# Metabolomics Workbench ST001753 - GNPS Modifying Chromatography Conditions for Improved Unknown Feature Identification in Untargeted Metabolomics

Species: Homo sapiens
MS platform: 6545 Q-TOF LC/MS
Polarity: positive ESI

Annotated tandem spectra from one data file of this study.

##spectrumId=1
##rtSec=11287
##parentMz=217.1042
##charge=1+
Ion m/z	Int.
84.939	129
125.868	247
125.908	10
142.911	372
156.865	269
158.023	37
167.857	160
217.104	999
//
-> Unassigned.

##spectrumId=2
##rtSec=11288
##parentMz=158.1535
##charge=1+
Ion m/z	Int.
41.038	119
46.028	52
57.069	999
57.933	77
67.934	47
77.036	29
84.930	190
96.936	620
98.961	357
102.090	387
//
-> Likely formula C9H19NO ([M+H]+, ion C9H20NO+).
Peaks: 41.038: C3H5+ (loss of C6H15NO) | 46.028: CH4NO+ (loss of C8H16) | 57.069: C4H9+ (loss of C5H11NO) | 102.090: C5H12NO+ (loss of C4H8)
Structure candidates for C9H19NO [M+H]+, most likely first: N,N-dibutylformamide, CCCCN(C=O)CCCC 16% | N,N-bis(2-methylpropyl)formamide, CC(C)CN(C=O)CC(C)C 6% | other 78%

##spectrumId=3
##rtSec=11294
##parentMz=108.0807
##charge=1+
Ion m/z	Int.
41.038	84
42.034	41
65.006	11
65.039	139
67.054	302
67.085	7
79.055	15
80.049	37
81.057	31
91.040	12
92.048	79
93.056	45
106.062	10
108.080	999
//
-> [M+H]+, C7H9N, Cc1cccc(C)n1, 2,6-Dimethylpyridine [level 2].
Peaks: 41.038: C3H5+ (loss of C4H5N) | 42.034: C2H4N+ (loss of C5H6) | 65.039: C5H5+ (loss of C2H5N) | 67.054: C5H7+ (loss of C2H3N) | 80.049: C5H6N+ (loss of C2H4) | 92.048: C6H6N+ (loss of CH4) | 93.056: C6H7N+• | 108.080: C7H10N+ (precursor)

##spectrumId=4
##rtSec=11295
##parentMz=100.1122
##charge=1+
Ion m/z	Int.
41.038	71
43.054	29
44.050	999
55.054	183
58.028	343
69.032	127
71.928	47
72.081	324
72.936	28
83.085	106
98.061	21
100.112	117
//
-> Likely formula C6H13N ([M+H]+, ion C6H14N+).
Peaks: 41.038: C3H5+ (loss of C3H9N) | 44.050: C2H6N+ (loss of C4H8) | 55.054: C4H7+ (loss of C2H7N) | 72.081: C4H10N+ (loss of C2H4) | 83.085: C6H11+ (loss of NH3) | 100.112: C6H14N+ (precursor)
Structure candidates for C6H13N [M+H]+, most likely first: CC1CCCCN1 13% | Cyclohexylamine, NC1CCCCC1 6% | 2,5-dimethylpyrrolidine, CC1CCC(C)N1 3% | other 78%

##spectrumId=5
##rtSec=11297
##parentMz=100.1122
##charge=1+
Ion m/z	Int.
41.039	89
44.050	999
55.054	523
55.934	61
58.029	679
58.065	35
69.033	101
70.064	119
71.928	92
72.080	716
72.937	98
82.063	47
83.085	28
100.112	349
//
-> Likely formula C6H13N ([M+H]+, ion C6H14N+).
Peaks: 41.039: C3H5+ (loss of C3H9N) | 44.050: C2H6N+ (loss of C4H8) | 55.054: C4H7+ (loss of C2H7N) | 70.064: C4H8N+ (loss of C2H6) | 72.080: C4H10N+ (loss of C2H4) | 100.112: C6H14N+ (precursor)
Structure candidates for C6H13N [M+H]+, most likely first: CC1CCCCN1 13% | Cyclohexylamine, NC1CCCCC1 6% | 2,5-dimethylpyrrolidine, CC1CCC(C)N1 3% | other 78%

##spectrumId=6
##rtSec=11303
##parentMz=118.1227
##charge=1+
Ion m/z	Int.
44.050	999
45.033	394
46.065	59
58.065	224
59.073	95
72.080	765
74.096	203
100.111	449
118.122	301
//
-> Putatively N,N-Diethylethanolamine (C6H15NO, [M+H]+): C(C)N(CC)CCO.
Peaks: 44.050: C2H6N+ (loss of C4H10O) | 45.033: C2H5O+ (loss of C4H11N) | 46.065: C2H8N+ (loss of C4H8O) | 58.065: C3H8N+ (loss of C3H8O) | 72.080: C4H10N+ (loss of C2H6O) | 74.096: C4H12N+ (loss of C2H4O) | 100.111: C6H14N+ (loss of H2O) | 118.122: C6H16NO+ (precursor)

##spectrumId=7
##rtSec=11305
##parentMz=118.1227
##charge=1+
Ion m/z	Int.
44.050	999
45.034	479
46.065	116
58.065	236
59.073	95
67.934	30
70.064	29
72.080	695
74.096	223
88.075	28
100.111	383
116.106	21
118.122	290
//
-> N,N-Diethylethanolamine, C6H15NO, [M+H]+, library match (level 2). SMILES CCN(CC)CCO. Class: Organonitrogen compounds.
Peaks: 44.050: C2H6N+ (loss of C4H10O) | 45.034: C2H5O+ (loss of C4H11N) | 46.065: C2H8N+ (loss of C4H8O) | 58.065: C3H8N+ (loss of C3H8O) | 72.080: C4H10N+ (loss of C2H6O) | 74.096: C4H12N+ (loss of C2H4O) | 100.111: C6H14N+ (loss of H2O) | 118.122: C6H16NO+ (precursor)

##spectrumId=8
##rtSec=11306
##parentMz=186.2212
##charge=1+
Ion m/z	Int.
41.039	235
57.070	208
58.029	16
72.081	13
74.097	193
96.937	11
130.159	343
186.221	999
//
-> Composition C12H28N+; not identified further. Class: Organonitrogen compounds.
Peaks: 41.039: C3H5+ (loss of C9H23N) | 57.070: C4H9+ (loss of C8H19N) | 74.097: C4H12N+ (loss of C8H16) | 130.159: C8H20N+ (loss of C4H8) | 186.221: C12H28N+ (precursor)

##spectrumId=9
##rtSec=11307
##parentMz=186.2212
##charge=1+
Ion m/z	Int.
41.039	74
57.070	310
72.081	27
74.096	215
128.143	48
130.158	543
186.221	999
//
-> [M+H]+ of Tributylamine (C12H27N); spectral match. CCCCN(CCCC)CCCC.
Peaks: 57.070: C4H9+ (piece *CCCC) | 72.081: C4H10N+ (loss of C8H18) | 74.096: C4H12N+ (loss of C8H16) | 128.143: C8H18N+ (piece *N(CCCC)CCCC) | 130.158: C8H20N+ (piece *N(CCCC)CCCC) | 186.221: C12H28N+ (precursor)

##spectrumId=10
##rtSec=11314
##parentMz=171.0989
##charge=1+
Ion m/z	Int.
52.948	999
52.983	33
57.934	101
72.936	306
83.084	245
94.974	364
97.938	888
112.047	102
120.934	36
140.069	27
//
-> Unknown.

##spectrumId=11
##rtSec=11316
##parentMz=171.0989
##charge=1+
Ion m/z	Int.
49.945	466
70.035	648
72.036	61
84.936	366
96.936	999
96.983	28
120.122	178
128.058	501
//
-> Unknown.

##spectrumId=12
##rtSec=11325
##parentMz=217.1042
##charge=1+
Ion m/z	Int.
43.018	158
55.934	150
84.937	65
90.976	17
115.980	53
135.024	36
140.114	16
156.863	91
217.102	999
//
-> No annotation.

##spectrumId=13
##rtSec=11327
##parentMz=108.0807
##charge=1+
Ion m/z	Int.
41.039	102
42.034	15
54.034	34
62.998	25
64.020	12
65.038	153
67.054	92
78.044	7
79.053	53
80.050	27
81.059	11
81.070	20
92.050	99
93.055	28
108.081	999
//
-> Putatively 2,6-Dimethylpyridine (C7H9N, [M+H]+): Cc1cccc(C)n1.
Peaks: 41.039: C3H5+ (loss of C4H5N) | 42.034: C2H4N+ (loss of C5H6) | 65.038: C5H5+ (loss of C2H5N) | 67.054: C5H7+ (loss of C2H3N) | 79.053: C6H7+ (loss of CH3N) | 80.050: C5H6N+ (loss of C2H4) | 92.050: C6H6N+ (loss of CH4) | 108.081: C7H10N+ (precursor)

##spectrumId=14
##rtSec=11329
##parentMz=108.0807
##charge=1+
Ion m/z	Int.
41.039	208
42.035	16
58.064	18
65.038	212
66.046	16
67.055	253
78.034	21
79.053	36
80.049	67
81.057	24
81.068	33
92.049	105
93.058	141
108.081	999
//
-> C7H9N, seen as [M+H]+. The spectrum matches 2,6-Dimethylpyridine, Cc1cccc(C)n1 (MSI level 2). Compound class: Pyridines and derivatives.
Peaks: 41.039: C3H5+ (loss of C4H5N) | 65.038: C5H5+ (loss of C2H5N) | 67.055: C5H7+ (loss of C2H3N) | 79.053: C6H7+ (loss of CH3N) | 80.049: C5H6N+ (loss of C2H4) | 92.049: C6H6N+ (loss of CH4) | 108.081: C7H10N+ (precursor)

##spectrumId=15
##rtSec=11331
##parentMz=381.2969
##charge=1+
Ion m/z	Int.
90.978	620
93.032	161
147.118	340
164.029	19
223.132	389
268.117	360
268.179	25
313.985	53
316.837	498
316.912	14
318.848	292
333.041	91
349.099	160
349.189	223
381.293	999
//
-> Not annotated.

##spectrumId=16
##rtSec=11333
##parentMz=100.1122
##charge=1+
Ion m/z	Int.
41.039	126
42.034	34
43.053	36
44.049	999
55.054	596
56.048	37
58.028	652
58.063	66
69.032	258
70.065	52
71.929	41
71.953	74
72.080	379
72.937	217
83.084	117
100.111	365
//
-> Likely formula C6H13N ([M+H]+, ion C6H14N+).
Peaks: 41.039: C3H5+ (loss of C3H9N) | 44.049: C2H6N+ (loss of C4H8) | 55.054: C4H7+ (loss of C2H7N) | 70.065: C4H8N+ (loss of C2H6) | 72.080: C4H10N+ (loss of C2H4) | 100.111: C6H14N+ (precursor)
Structure candidates for C6H13N [M+H]+, most likely first: CC1CCCCN1 13% | Cyclohexylamine, NC1CCCCC1 6% | 2,5-dimethylpyrrolidine, CC1CCC(C)N1 3% | other 78%

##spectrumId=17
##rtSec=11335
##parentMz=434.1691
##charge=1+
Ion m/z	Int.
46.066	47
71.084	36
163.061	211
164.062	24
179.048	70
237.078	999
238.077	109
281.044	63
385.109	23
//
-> Unknown.

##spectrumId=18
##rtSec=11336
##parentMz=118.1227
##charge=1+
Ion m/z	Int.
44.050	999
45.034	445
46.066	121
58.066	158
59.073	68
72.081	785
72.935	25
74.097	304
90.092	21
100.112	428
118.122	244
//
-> Neutral formula C6H15NO ([M+H]+); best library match N,N-Diethylethanolamine, SMILES CCN(CC)CCO. Class: Organonitrogen compounds.
Peaks: 44.050: C2H6N+ (loss of C4H10O) | 45.034: C2H5O+ (loss of C4H11N) | 46.066: C2H8N+ (loss of C4H8O) | 58.066: C3H8N+ (loss of C3H8O) | 72.081: C4H10N+ (loss of C2H6O) | 74.097: C4H12N+ (loss of C2H4O) | 100.112: C6H14N+ (loss of H2O) | 118.122: C6H16NO+ (precursor)

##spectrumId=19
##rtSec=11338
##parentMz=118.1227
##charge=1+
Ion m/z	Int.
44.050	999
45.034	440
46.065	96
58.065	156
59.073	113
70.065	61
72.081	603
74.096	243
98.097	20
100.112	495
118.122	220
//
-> [M+H]+, C6H15NO, CCN(CC)CCO, N,N-Diethylethanolamine [level 2]. Belongs to Organonitrogen compounds.
Peaks: 44.050: C2H6N+ (loss of C4H10O) | 45.034: C2H5O+ (loss of C4H11N) | 46.065: C2H8N+ (loss of C4H8O) | 58.065: C3H8N+ (loss of C3H8O) | 70.065: C4H8N+ (loss of C2H8O) | 72.081: C4H10N+ (loss of C2H6O) | 74.096: C4H12N+ (loss of C2H4O) | 100.112: C6H14N+ (loss of H2O) | 118.122: C6H16NO+ (precursor)

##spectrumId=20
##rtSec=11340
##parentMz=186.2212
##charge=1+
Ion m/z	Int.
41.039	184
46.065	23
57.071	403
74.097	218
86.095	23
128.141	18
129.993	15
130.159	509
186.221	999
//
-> [M+H]+ of Tributylamine (C12H27N); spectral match. CCCCN(CCCC)CCCC.
Peaks: 57.071: C4H9+ (piece *CCCC) | 74.097: C4H12N+ (loss of C8H16) | 130.159: C8H20N+ (piece *N(CCCC)CCCC) | 186.221: C12H28N+ (precursor)

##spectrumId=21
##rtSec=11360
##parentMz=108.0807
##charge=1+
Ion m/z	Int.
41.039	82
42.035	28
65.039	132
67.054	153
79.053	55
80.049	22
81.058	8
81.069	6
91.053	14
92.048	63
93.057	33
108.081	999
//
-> Neutral formula C7H9N ([M+H]+); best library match 2,6-Dimethylpyridine, SMILES Cc1cccc(C)n1. (Pyridines and derivatives).
Peaks: 41.039: C3H5+ (loss of C4H5N) | 65.039: C5H5+ (loss of C2H5N) | 67.054: C5H7+ (loss of C2H3N) | 79.053: C6H7+ (loss of CH3N) | 80.049: C5H6N+ (loss of C2H4) | 92.048: C6H6N+ (loss of CH4) | 93.057: C6H7N+• | 108.081: C7H10N+ (precursor)

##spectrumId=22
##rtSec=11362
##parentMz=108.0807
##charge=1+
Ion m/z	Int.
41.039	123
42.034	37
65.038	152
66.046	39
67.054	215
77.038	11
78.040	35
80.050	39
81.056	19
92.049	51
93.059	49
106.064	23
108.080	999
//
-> Neutral formula C7H9N ([M+H]+); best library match 2,6-Dimethylpyridine, SMILES c1ccc(C)nc1C. Class: Organoheterocyclic compounds > Pyridines and derivatives.
Peaks: 41.039: C3H5+ (loss of C4H5N) | 42.034: C2H4N+ (loss of C5H6) | 65.038: C5H5+ (loss of C2H5N) | 67.054: C5H7+ (loss of C2H3N) | 80.050: C5H6N+ (loss of C2H4) | 92.049: C6H6N+ (loss of CH4) | 108.080: C7H10N+ (precursor)

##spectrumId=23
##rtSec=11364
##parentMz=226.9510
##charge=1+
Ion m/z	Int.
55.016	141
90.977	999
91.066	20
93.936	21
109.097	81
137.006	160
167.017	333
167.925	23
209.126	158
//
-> No confident match or formula.

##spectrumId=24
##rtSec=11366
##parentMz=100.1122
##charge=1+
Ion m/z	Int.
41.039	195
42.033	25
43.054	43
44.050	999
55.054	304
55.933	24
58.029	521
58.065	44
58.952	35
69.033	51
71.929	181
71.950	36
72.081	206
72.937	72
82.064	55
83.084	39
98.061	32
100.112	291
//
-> Likely formula C6H13N ([M+H]+, ion C6H14N+).
Peaks: 41.039: C3H5+ (loss of C3H9N) | 43.054: C3H7+ (loss of C3H7N) | 44.050: C2H6N+ (loss of C4H8) | 55.054: C4H7+ (loss of C2H7N) | 58.065: C3H8N+ (loss of C3H6) | 72.081: C4H10N+ (loss of C2H4) | 100.112: C6H14N+ (precursor)
Structure candidates for C6H13N [M+H]+, most likely first: CC1CCCCN1 13% | Cyclohexylamine, NC1CCCCC1 6% | 2,5-dimethylpyrrolidine, CC1CCC(C)N1 3% | other 78%

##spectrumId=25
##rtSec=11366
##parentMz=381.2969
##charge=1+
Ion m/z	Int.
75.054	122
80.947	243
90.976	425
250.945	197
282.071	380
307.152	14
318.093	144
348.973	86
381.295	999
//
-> Unknown.

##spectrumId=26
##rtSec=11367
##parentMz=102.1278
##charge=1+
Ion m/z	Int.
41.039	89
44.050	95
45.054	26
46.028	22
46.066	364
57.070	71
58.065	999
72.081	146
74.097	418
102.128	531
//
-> Composition C6H16N+; not identified further. Class: Organonitrogen compounds.
Peaks: 41.039: C3H5+ (loss of C3H11N) | 44.050: C2H6N+ (loss of C4H10) | 46.066: C2H8N+ (loss of C4H8) | 57.070: C4H9+ (loss of C2H7N) | 58.065: C3H8N+ (loss of C3H8) | 72.081: C4H10N+ (loss of C2H6) | 74.097: C4H12N+ (loss of C2H4) | 102.128: C6H16N+ (precursor)

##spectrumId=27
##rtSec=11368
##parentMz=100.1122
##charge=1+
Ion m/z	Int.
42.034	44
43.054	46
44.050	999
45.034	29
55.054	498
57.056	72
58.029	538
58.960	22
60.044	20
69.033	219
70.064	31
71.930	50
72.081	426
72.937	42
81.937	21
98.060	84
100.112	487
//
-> Likely formula C6H13N ([M+H]+, ion C6H14N+).
Peaks: 42.034: C2H4N+ (loss of C4H10) | 43.054: C3H7+ (loss of C3H7N) | 44.050: C2H6N+ (loss of C4H8) | 55.054: C4H7+ (loss of C2H7N) | 72.081: C4H10N+ (loss of C2H4) | 100.112: C6H14N+ (precursor)
Structure candidates for C6H13N [M+H]+, most likely first: CC1CCCCN1 13% | Cyclohexylamine, NC1CCCCC1 6% | 2,5-dimethylpyrrolidine, CC1CCC(C)N1 3% | other 78%

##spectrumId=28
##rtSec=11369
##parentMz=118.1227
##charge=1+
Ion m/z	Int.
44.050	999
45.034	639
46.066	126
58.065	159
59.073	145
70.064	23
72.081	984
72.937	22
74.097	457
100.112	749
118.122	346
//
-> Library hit: N,N-Diethylethanolamine; C6H15NO; [M+H]+; C(C)N(CC)CCO.
Peaks: 44.050: C2H6N+ (loss of C4H10O) | 45.034: C2H5O+ (loss of C4H11N) | 46.066: C2H8N+ (loss of C4H8O) | 58.065: C3H8N+ (loss of C3H8O) | 70.064: C4H8N+ (loss of C2H8O) | 72.081: C4H10N+ (loss of C2H6O) | 74.097: C4H12N+ (loss of C2H4O) | 100.112: C6H14N+ (loss of H2O) | 118.122: C6H16NO+ (precursor)

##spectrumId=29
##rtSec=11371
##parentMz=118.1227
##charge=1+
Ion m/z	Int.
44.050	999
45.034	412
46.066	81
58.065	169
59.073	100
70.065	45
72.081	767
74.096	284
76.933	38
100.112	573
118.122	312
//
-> [M+H]+, C6H15NO, CCN(CC)CCO, N,N-Diethylethanolamine [level 2].
Peaks: 44.050: C2H6N+ (loss of C4H10O) | 45.034: C2H5O+ (loss of C4H11N) | 46.066: C2H8N+ (loss of C4H8O) | 58.065: C3H8N+ (loss of C3H8O) | 70.065: C4H8N+ (loss of C2H8O) | 72.081: C4H10N+ (loss of C2H6O) | 74.096: C4H12N+ (loss of C2H4O) | 100.112: C6H14N+ (loss of H2O) | 118.122: C6H16NO+ (precursor)
